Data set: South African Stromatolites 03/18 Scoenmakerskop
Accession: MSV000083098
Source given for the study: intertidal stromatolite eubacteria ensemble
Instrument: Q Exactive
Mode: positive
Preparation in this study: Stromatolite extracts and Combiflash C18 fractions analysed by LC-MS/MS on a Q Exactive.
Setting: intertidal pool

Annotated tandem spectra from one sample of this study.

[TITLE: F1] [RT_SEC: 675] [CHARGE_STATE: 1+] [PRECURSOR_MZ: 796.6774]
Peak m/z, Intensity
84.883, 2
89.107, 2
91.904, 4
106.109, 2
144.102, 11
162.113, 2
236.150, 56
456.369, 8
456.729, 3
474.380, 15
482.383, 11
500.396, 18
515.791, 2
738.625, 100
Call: No annotation.

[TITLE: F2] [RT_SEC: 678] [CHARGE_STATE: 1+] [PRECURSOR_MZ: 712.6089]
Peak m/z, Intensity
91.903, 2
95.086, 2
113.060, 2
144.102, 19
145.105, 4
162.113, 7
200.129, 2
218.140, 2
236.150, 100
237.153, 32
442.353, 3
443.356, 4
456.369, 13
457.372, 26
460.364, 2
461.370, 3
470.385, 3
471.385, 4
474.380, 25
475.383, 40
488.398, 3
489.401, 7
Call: [M+H]+ of DGTS 32:0, C42H81NO7 (rule-based lipid annotation).
Peaks: 144.102 C7H14NO2+; 162.113 C7H16NO3+; 236.150 C10H22NO5+; 456.369 C26H50NO5+; 474.380 C26H52NO6+

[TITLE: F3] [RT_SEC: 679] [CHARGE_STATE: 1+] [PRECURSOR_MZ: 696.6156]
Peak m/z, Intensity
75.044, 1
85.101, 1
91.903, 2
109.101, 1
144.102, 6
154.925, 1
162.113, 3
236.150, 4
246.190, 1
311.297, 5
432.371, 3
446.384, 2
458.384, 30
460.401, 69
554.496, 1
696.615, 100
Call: The ion is best explained as C42H82NO6+.
Peaks: 162.113 C7H16NO3+; 236.150 C10H22NO5+; 458.384 C26H52NO5+; 460.401 C26H54NO5+; 696.615 C42H82NO6+ precursor

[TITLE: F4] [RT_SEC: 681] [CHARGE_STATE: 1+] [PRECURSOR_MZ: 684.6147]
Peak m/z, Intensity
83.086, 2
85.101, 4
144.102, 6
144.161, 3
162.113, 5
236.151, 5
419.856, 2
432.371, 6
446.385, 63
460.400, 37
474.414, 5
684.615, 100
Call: Ion formula probably C41H82NO6+. Confidence 0.50.
Peaks: 85.101 C6H13+; 144.102 C7H14NO2+; 162.113 C7H16NO3+; 432.371 C24H50NO5+; 446.385 C25H52NO5+; 460.400 C26H54NO5+; 684.615 C41H82NO6+ precursor

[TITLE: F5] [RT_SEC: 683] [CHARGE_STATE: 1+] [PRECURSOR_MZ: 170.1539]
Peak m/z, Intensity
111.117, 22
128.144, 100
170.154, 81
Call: Ion C10H20NO+, likely [M+H]+ of C10H19NO; structure open. Confidence 0.92.
Peaks: 111.117 C8H15+ (loss of C2H5NO); 128.144 C8H18N+ (loss of C2H2O); 170.154 C10H20NO+ precursor
